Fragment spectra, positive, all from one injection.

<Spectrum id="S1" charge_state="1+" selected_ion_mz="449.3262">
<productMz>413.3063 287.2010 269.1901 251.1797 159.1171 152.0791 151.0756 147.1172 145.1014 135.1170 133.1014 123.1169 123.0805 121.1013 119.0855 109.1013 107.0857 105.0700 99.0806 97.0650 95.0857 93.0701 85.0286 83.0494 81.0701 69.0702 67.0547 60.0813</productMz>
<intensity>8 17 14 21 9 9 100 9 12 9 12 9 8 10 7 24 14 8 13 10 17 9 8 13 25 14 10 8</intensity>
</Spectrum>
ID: Best ion formula, uncertain: C27H45O5+. This ion alone may not settle the call. (p = 0.66). RT 216 s.
Fragment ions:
- 67.0547 C5H7+
- 69.0702 C5H9+
- 81.0701 C6H9+
- 83.0494 C5H7O+
- 85.0286 C4H5O2+
- 93.0701 C7H9+
- 95.0857 C7H11+
- 97.0650 C6H9O+
- 99.0806 C6H11O+
- 105.0700 C8H9+
- 107.0857 C8H11+
- 109.1013 C8H13+
- 119.0855 C9H11+
- 123.0805 C8H11O+
- 123.1169 C9H15+
- 133.1014 C10H13+
- 135.1170 C10H15+
- 145.1014 C11H13+
- 147.1172 C11H15+
- 151.0756 C9H11O2+
- 159.1171 C12H15+
- 287.2010 C19H27O2+
- 413.3063 C27H41O3+ loss of 2 H2O

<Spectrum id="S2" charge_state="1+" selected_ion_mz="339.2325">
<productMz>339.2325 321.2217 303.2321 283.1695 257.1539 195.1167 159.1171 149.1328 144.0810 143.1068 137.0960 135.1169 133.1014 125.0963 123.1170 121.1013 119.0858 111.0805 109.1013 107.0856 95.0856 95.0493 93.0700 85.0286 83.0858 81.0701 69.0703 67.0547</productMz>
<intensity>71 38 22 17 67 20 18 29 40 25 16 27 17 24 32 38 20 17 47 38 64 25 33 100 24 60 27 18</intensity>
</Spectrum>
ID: Composition C23H31O2+; not identified further. This ion alone may not settle the call. (p = 0.94). RT 217 s.
Fragment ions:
- 67.0547 C5H7+
- 69.0703 C5H9+
- 81.0701 C6H9+
- 83.0858 C6H11+
- 85.0286 C4H5O2+
- 93.0700 C7H9+
- 95.0493 C6H7O+
- 95.0856 C7H11+
- 107.0856 C8H11+
- 109.1013 C8H13+
- 111.0805 C7H11O+
- 119.0858 C9H11+
- 123.1170 C9H15+
- 125.0963 C8H13O+
- 133.1014 C10H13+
- 135.1169 C10H15+
- 137.0960 C9H13O+
- 143.1068 C8H15O2+
- 149.1328 C11H17+
- 159.1171 C12H15+
- 195.1167 C15H15+
- 257.1539 C17H21O2+ loss of C6H10
- 283.1695 C19H23O2+ loss of C4H8
- 321.2217 C23H29O+ loss of H2O
- 339.2325 precursor

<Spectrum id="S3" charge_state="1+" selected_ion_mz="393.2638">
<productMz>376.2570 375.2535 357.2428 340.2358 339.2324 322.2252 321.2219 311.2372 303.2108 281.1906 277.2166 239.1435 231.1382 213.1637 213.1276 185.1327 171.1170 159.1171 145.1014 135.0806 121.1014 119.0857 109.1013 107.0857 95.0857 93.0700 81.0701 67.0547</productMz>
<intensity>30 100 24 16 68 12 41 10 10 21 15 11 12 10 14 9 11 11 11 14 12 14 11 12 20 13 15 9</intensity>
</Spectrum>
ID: Composition C23H37O5+; not identified further. (p = 1.00). RT 218 s.
Fragment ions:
- 67.0547 C5H7+
- 81.0701 C6H9+
- 93.0700 C7H9+
- 95.0857 C7H11+
- 107.0857 C8H11+
- 109.1013 C8H13+
- 119.0857 C9H11+
- 135.0806 C9H11O+
- 145.1014 C11H13+
- 159.1171 C12H15+
- 171.1170 C13H15+
- 185.1327 C14H17+
- 213.1276 C15H17O+
- 213.1637 C16H21+
- 231.1382 C15H19O2+
- 277.2166 C18H29O2+
- 281.1906 C20H25O+
- 303.2108 C23H27+ loss of H10O5
- 311.2372 C22H31O+ loss of CH6O4
- 321.2219 C23H29O+ loss of H8O4
- 339.2324 C23H31O2+ loss of 3 H2O
- 357.2428 C23H33O3+ loss of 2 H2O
- 375.2535 C23H35O4+ loss of H2O

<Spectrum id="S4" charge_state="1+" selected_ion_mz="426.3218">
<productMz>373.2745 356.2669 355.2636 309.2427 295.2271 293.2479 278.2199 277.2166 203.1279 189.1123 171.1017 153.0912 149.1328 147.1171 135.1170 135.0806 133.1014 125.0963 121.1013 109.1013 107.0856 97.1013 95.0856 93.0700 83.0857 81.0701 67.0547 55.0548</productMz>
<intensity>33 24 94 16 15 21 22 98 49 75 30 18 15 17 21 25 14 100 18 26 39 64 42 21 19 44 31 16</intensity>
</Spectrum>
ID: Best ion formula, uncertain: C24H44NO5+. (p = 0.70). RT 219 s.
Fragment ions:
- 55.0548 C4H7+
- 67.0547 C5H7+
- 81.0701 C6H9+
- 83.0857 C6H11+
- 93.0700 C7H9+
- 95.0856 C7H11+
- 97.1013 C7H13+
- 107.0856 C8H11+
- 109.1013 C8H13+
- 125.0963 C8H13O+
- 133.1014 C10H13+
- 135.0806 C9H11O+
- 135.1170 C10H15+
- 147.1171 C11H15+
- 149.1328 C11H17+
- 153.0912 C9H13O2+
- 171.1017 C9H15O3+
- 189.1123 C9H17O4+
- 203.1279 C10H19O4+
- 277.2166 C18H29O2+
- 293.2479 C19H33O2+
- 295.2271 C18H31O3+
- 309.2427 C19H33O3+
- 355.2636 C24H35O2+ loss of H9NO3
- 373.2745 C24H37O3+ loss of 2 H2O + NH3

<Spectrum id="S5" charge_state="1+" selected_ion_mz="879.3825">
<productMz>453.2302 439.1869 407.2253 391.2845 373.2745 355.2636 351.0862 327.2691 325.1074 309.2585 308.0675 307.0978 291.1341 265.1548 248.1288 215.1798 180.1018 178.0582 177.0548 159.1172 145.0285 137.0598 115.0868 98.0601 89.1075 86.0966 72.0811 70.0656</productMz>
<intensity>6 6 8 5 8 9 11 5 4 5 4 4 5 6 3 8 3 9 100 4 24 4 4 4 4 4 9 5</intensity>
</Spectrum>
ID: Composition C48H55N4O12+; not identified further. (p = 0.92). RT 225 s.
Fragment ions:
- 70.0656 C4H8N+
- 72.0811 C4H10N+
- 86.0966 C5H12N+
- 89.1075 C4H13N2+
- 115.0868 C5H11N2O+
- 137.0598 C8H9O2+
- 145.0285 C9H5O2+
- 159.1172 C12H15+
- 177.0548 C10H9O3+
- 215.1798 C16H23+
- 265.1548 C14H21N2O3+
- 291.1341 C15H19N2O4+
- 309.2585 C23H33+
- 327.2691 C23H35O+
- 351.0862 C20H15O6+
- 355.2636 C24H35O2+
- 373.2745 C24H37O3+
- 391.2845 C24H39O4+
- 439.1869 C24H27N2O6+
- 453.2302 C28H29N4O2+

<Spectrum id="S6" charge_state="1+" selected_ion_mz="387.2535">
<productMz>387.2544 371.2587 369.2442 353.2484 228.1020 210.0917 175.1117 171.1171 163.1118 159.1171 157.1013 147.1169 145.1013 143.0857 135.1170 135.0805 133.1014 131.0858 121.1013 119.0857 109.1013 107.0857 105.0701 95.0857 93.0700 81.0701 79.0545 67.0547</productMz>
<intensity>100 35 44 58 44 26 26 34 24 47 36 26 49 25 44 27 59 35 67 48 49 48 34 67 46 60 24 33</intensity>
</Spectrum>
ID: Best ion formula, uncertain: C24H35O4+. (p = 0.76). RT 226 s.
Fragment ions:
- 67.0547 C5H7+
- 79.0545 C6H7+
- 81.0701 C6H9+
- 93.0700 C7H9+
- 95.0857 C7H11+
- 105.0701 C8H9+
- 107.0857 C8H11+
- 109.1013 C8H13+
- 119.0857 C9H11+
- 131.0858 C10H11+
- 133.1014 C10H13+
- 135.0805 C9H11O+
- 135.1170 C10H15+
- 143.0857 C11H11+
- 145.1013 C11H13+
- 147.1169 C11H15+
- 157.1013 C12H13+
- 159.1171 C12H15+
- 163.1118 C11H15O+
- 171.1171 C13H15+
- 175.1117 C12H15O+
- 387.2544 precursor

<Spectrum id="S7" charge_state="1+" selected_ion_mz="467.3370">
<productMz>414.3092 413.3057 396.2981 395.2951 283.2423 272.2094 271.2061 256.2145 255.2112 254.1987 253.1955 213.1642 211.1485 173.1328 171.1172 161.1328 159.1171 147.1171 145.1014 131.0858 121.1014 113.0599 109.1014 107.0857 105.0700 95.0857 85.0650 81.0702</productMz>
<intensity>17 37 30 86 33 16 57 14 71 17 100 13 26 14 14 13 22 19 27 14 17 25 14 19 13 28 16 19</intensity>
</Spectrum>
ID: C27H47O6+; most likely C27H46O6 as [M+H]+. No structure assigned. Likely class: Steroids and steroid derivatives. (p = 0.98). RT 228 s.
Ranked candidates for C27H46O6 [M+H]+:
- CC(CCC(O)C(C)C1C(O)CC2C3C(O)CC4CC(O)CCC4(C)C3CCC21C)C(=O)O 0.23
- CC(CCC(O)C(C)C1CCC2C3C(O)CC4CC(O)CCC4(C)C3CC(O)C12C)C(=O)O 0.13
- CC(CCC(O)C(C)C1CC(O)C2C3C(O)CC4CC(O)CCC4(C)C3CCC12C)C(=O)O 0.05
- something else 0.59
Fragment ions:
- 81.0702 C6H9+
- 85.0650 C5H9O+
- 95.0857 C7H11+
- 105.0700 C8H9+
- 107.0857 C8H11+
- 109.1014 C8H13+
- 113.0599 C6H9O2+
- 131.0858 C10H11+
- 145.1014 C11H13+
- 147.1171 C11H15+
- 159.1171 C12H15+
- 161.1328 C12H17+
- 171.1172 C13H15+
- 173.1328 C13H17+
- 211.1485 C16H19+
- 213.1642 C16H21+
- 253.1955 C19H25+
- 255.2112 C19H27+
- 395.2951 C27H39O2+ loss of H8O4
- 413.3057 C27H41O3+ loss of 3 H2O

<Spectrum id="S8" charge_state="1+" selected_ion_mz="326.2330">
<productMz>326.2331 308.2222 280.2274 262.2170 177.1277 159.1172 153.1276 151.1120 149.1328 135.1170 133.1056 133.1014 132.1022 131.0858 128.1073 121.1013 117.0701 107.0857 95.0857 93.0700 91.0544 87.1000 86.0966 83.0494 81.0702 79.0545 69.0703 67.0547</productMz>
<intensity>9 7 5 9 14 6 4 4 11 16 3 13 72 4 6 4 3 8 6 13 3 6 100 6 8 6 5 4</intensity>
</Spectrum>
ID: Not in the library, but it fragments like FA 11:1 amide of leucine offset by +27.9949 = +CO. Ion C18H32NO4+, neutral C18H31NO4. Treat the relationship as a lead only. RT 229 s.
Fragment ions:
- 79.0545 C6H7+
- 81.0702 C6H9+
- 86.0966 C5H12N+
- 91.0544 C7H7+
- 93.0700 C7H9+
- 95.0857 C7H11+
- 107.0857 C8H11+
- 132.1022 C6H14NO2+
- 133.1014 C10H13+
- 149.1328 C11H17+
- 177.1277 C12H17O+
- 326.2331 precursor

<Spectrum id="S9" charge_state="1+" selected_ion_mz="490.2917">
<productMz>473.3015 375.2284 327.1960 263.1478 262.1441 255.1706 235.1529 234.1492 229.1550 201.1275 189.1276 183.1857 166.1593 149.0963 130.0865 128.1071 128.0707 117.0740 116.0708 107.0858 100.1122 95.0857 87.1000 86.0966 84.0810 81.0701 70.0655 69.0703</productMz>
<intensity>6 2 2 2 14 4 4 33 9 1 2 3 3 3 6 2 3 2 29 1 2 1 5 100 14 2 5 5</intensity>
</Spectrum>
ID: C26H40N3O6+; most likely C26H39N3O6 as [M+H]+. No structure assigned. Likely class: Carboxylic acids and derivatives. (p = 0.96). RT 229 s.
Fragment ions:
- 69.0703 C5H9+
- 70.0655 C4H8N+
- 84.0810 C5H10N+
- 86.0966 C5H12N+
- 116.0708 C5H10NO2+
- 130.0865 C6H12NO2+
- 229.1550 C11H21N2O3+
- 234.1492 C14H20NO2+
- 255.1706 C13H23N2O3+
- 262.1441 C15H20NO3+

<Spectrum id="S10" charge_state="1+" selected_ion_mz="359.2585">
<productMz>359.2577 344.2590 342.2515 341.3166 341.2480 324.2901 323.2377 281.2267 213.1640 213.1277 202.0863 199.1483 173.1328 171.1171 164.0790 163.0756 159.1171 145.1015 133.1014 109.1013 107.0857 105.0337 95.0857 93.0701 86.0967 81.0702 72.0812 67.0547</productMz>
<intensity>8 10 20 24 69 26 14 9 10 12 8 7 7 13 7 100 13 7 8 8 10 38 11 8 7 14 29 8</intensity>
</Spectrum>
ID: Composition C23H35O3+; not identified further. (p = 0.98). RT 230 s.
Fragment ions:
- 67.0547 C5H7+
- 81.0702 C6H9+
- 93.0701 C7H9+
- 95.0857 C7H11+
- 105.0337 C7H5O+
- 107.0857 C8H11+
- 109.1013 C8H13+
- 133.1014 C10H13+
- 145.1015 C11H13+
- 159.1171 C12H15+
- 163.0756 C10H11O2+
- 171.1171 C13H15+
- 173.1328 C13H17+
- 199.1483 C15H19+
- 213.1277 C15H17O+
- 213.1640 C16H21+
- 281.2267 C21H29+ loss of C2H6O3
- 323.2377 C23H31O+ loss of 2 H2O
- 341.2480 C23H33O2+ loss of H2O
- 359.2577 precursor

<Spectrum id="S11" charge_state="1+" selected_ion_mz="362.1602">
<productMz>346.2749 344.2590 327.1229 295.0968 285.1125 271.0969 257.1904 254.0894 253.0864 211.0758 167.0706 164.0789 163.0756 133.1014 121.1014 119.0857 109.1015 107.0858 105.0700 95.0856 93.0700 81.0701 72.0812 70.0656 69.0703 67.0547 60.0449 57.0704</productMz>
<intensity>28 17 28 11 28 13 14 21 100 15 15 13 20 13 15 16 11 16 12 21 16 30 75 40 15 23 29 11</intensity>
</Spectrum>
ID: Composition C19H24NO6+; not identified further. (p = 0.92). RT 234 s.
Fragment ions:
- 57.0704 C4H9+
- 67.0547 C5H7+
- 69.0703 C5H9+
- 81.0701 C6H9+
- 93.0700 C7H9+
- 95.0856 C7H11+
- 105.0700 C8H9+
- 107.0858 C8H11+
- 109.1015 C8H13+
- 119.0857 C9H11+
- 133.1014 C10H13+
- 163.0756 C10H11O2+
- 167.0706 C9H11O3+
- 211.0758 C14H11O2+
- 253.0864 C16H13O3+
- 271.0969 C16H15O4+ loss of C3H9NO2
- 285.1125 C17H17O4+ loss of C2H7NO2
- 295.0968 C18H15O4+ loss of CH9NO2
- 327.1229 C19H19O5+ loss of H2O + NH3

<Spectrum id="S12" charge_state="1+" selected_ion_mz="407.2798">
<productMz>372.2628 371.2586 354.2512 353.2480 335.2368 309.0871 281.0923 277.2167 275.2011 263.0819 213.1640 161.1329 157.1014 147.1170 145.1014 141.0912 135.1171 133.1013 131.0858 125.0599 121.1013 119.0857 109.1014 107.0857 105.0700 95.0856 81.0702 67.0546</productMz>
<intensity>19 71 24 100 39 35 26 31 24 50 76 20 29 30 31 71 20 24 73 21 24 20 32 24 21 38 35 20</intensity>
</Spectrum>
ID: C24H39O5+; most likely C24H38O5 as [M+H]+. No structure assigned. Likely class: Steroids and steroid derivatives. (p = 0.85). RT 245 s.
Ranked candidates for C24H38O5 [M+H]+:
- CC(CCC(=O)O)C1CCC2C3C(=CC(O)C12C)C1(C)CCC(O)CC1CC3O 0.10
- 3alpha,12beta-Dihydroxy-11-oxo-5beta-cholan-24-oic Acid, CC(CCC(=O)O)C1CCC2C3CCC4CC(O)CCC4(C)C3C(=O)C(O)C12C 0.06
- CC(CCC(=O)O)C1CCC2C3C(O)CC4CC(O)CCC4(C)C3C(=O)CC12C 0.03
- something else 0.81
Fragment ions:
- 67.0546 C5H7+
- 81.0702 C6H9+
- 95.0856 C7H11+
- 105.0700 C8H9+
- 107.0857 C8H11+
- 109.1014 C8H13+
- 119.0857 C9H11+
- 125.0599 C7H9O2+
- 131.0858 C10H11+
- 133.1013 C10H13+
- 135.1171 C10H15+
- 141.0912 C8H13O2+
- 145.1014 C11H13+
- 147.1170 C11H15+
- 157.1014 C12H13+
- 161.1329 C12H17+
- 213.1640 C16H21+
- 275.2011 C18H27O2+
- 277.2167 C18H29O2+
- 335.2368 C24H31O+ loss of H8O4
- 353.2480 C24H33O2+ loss of 3 H2O
- 371.2586 C24H35O3+ loss of 2 H2O

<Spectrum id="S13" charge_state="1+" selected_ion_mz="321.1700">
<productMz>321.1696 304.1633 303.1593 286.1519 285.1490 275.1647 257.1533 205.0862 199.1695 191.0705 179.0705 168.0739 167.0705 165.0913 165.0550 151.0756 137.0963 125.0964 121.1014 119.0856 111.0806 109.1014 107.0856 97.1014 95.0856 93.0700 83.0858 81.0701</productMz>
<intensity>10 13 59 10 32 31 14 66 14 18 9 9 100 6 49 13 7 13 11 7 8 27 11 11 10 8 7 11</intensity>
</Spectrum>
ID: Composition C18H25O5+; not identified further. (p = 0.93). RT 246 s.
Fragment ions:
- 81.0701 C6H9+
- 83.0858 C6H11+
- 93.0700 C7H9+
- 95.0856 C7H11+
- 97.1014 C7H13+
- 107.0856 C8H11+
- 109.1014 C8H13+
- 111.0806 C7H11O+
- 119.0856 C9H11+
- 125.0964 C8H13O+
- 137.0963 C9H13O+
- 151.0756 C9H11O2+
- 165.0550 C9H9O3+
- 165.0913 C10H13O2+
- 167.0705 C9H11O3+
- 179.0705 C10H11O3+
- 191.0705 C11H11O3+
- 205.0862 C12H13O3+
- 257.1533 C17H21O2+ loss of CH2O2 + H2O
- 275.1647 C17H23O3+ loss of CH2O2
- 285.1490 C18H21O3+ loss of 2 H2O
- 303.1593 C18H23O4+ loss of H2O
- 321.1696 precursor

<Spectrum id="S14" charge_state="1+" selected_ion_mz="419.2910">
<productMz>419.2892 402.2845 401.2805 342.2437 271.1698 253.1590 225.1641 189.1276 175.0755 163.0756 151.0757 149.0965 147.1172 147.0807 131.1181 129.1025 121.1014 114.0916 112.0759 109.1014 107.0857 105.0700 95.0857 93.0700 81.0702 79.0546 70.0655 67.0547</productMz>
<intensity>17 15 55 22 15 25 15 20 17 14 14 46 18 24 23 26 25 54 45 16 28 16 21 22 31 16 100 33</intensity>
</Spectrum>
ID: Composition C24H39N2O4+; not identified further. (p = 0.97). RT 253 s.
Fragment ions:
- 67.0547 C5H7+
- 70.0655 C4H8N+
- 79.0546 C6H7+
- 81.0702 C6H9+
- 93.0700 C7H9+
- 95.0857 C7H11+
- 105.0700 C8H9+
- 107.0857 C8H11+
- 109.1014 C8H13+
- 112.0759 C6H10NO+
- 114.0916 C6H12NO+
- 129.1025 C6H13N2O+
- 131.1181 C6H15N2O+
- 147.0807 C10H11O+
- 147.1172 C11H15+
- 149.0965 C10H13O+
- 151.0757 C9H11O2+
- 163.0756 C10H11O2+
- 175.0755 C11H11O2+
- 189.1276 C13H17O+
- 225.1641 C17H21+
- 271.1698 C18H23O2+
- 342.2437 C22H32NO2+ loss of C2H7NO2
- 401.2805 C24H37N2O3+ loss of H2O
- 419.2892 precursor

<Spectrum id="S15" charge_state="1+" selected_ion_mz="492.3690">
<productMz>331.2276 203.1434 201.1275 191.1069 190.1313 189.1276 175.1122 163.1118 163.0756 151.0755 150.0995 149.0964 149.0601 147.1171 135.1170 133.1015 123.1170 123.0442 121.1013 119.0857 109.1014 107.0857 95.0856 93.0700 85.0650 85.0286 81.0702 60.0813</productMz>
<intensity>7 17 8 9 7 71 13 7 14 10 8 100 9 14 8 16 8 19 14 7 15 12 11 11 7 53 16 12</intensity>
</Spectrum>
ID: Level 3: CAR 22:4;O | C29H49NO5 | [M+H]+. RT 253 s.
Fragment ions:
- 60.0813 C3H10N+
- 81.0702 C6H9+
- 85.0286 C4H5O2+
- 85.0650 C5H9O+
- 93.0700 C7H9+
- 95.0856 C7H11+
- 107.0857 C8H11+
- 109.1014 C8H13+
- 119.0857 C9H11+
- 123.0442 C7H7O2+
- 123.1170 C9H15+
- 133.1015 C10H13+
- 135.1170 C10H15+
- 147.1171 C11H15+
- 149.0601 C9H9O2+
- 149.0964 C10H13O+
- 151.0755 C9H11O2+
- 163.0756 C10H11O2+
- 163.1118 C11H15O+
- 175.1122 C12H15O+
- 189.1276 C13H17O+
- 191.1069 C12H15O2+
- 201.1275 C14H17O+
- 203.1434 C14H19O+
- 331.2276 C21H31O3+

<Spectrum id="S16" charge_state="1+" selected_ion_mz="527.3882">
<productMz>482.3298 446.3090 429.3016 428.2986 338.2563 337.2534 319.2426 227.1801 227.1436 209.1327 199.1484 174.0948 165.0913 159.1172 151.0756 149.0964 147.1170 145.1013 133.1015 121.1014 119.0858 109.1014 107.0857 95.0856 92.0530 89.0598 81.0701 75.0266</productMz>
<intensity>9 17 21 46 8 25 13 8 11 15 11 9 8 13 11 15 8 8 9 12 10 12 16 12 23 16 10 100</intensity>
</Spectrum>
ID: Best ion formula, uncertain: C29H55N2O4S+. Likely class: Steroids and steroid derivatives. (p = 0.76). RT 256 s.
Fragment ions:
- 75.0266 C3H7S+
- 81.0701 C6H9+
- 92.0530 C3H10NS+
- 95.0856 C7H11+
- 107.0857 C8H11+
- 109.1014 C8H13+
- 119.0858 C9H11+
- 133.1015 C10H13+
- 145.1013 C11H13+
- 147.1170 C11H15+
- 149.0964 C10H13O+
- 151.0756 C9H11O2+
- 159.1172 C12H15+
- 165.0913 C10H13O2+
- 174.0948 C8H16NOS+
- 199.1484 C15H19+
- 227.1436 C16H19O+
- 227.1801 C17H23+
- 319.2426 C16H35N2O2S+
- 337.2534 C16H37N2O3S+
- 428.2986 C27H42NOS+ loss of C2H13NO3
- 446.3090 C27H44NO2S+ loss of C2H11NO2
- 482.3298 C27H48NO4S+ loss of C2H7N

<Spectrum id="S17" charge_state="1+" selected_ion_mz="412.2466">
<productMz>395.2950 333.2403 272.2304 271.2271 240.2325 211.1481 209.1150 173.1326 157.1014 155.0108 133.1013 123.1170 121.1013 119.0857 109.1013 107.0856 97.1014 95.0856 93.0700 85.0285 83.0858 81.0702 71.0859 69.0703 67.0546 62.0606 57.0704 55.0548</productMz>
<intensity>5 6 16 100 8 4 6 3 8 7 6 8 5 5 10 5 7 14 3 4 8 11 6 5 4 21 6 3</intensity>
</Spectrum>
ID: Level 3: LPE 13:0 | C18H38NO7P | [M+H]+. RT 260 s.
Fragment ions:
- 57.0704 C4H9+
- 62.0606 C2H8NO+
- 69.0703 C5H9+
- 71.0859 C5H11+
- 81.0702 C6H9+
- 83.0858 C6H11+
- 85.0285 C4H5O2+
- 95.0856 C7H11+
- 97.1014 C7H13+
- 107.0856 C8H11+
- 109.1013 C8H13+
- 119.0857 C9H11+
- 123.1170 C9H15+
- 133.1013 C10H13+
- 155.0108 C3H8O5P+
- 157.1014 C12H13+
- 240.2325 C15H30NO+
- 271.2271 C16H31O3+

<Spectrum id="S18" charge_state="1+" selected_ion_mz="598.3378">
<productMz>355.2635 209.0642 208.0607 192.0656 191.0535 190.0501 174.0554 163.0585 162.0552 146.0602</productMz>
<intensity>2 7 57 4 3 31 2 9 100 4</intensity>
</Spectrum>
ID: No confident match or formula. RT 264 s.

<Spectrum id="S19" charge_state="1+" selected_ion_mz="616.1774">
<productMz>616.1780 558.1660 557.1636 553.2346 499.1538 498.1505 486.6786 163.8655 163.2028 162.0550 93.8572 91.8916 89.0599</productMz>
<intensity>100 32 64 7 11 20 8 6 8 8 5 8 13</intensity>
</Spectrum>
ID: No confident match or formula. RT 268 s.

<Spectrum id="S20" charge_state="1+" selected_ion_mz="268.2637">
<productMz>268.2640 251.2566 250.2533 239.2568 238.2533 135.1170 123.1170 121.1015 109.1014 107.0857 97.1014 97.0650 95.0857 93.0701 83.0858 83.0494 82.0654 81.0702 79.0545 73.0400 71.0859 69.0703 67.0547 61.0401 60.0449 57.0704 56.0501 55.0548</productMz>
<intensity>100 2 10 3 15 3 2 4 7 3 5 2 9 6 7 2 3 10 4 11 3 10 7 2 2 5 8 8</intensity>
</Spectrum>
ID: Composition C17H34NO+; not identified further. (p = 1.00). RT 271 s.
Fragment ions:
- 55.0548 C4H7+
- 56.0501 C3H6N+
- 57.0704 C4H9+
- 60.0449 C2H6NO+
- 67.0547 C5H7+
- 69.0703 C5H9+
- 71.0859 C5H11+
- 79.0545 C6H7+
- 81.0702 C6H9+
- 82.0654 C5H8N+
- 83.0494 C5H7O+
- 83.0858 C6H11+
- 93.0701 C7H9+
- 95.0857 C7H11+
- 97.0650 C6H9O+
- 97.1014 C7H13+
- 107.0857 C8H11+
- 109.1014 C8H13+
- 123.1170 C9H15+
- 135.1170 C10H15+
- 238.2533 C16H32N+ loss of CH2O
- 250.2533 C17H32N+ loss of H2O
- 268.2640 precursor

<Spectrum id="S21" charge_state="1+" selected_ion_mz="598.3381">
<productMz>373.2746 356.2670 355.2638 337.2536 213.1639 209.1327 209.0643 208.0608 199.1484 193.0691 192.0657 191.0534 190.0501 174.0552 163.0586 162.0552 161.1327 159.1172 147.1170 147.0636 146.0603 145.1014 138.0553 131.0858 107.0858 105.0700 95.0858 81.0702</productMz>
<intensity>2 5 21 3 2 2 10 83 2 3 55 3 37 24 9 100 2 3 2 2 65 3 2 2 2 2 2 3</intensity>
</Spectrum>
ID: Not annotated. RT 277 s.

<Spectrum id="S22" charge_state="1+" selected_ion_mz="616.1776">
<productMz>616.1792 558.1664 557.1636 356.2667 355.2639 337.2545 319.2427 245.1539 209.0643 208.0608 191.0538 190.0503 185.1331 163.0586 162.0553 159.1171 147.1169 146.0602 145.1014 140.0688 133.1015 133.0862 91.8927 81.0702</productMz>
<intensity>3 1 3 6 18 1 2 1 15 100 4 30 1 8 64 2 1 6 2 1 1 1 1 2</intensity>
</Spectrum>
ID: Unassigned. RT 280 s.

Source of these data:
Species: Mus musculus
MS platform: Q Exactive
Preparation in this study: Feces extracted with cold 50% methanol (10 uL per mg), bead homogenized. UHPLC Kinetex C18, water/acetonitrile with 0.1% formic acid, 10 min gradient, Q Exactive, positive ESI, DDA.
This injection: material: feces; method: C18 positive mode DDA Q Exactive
Study: Maternal Infant Mouse Antibiotics
Accession: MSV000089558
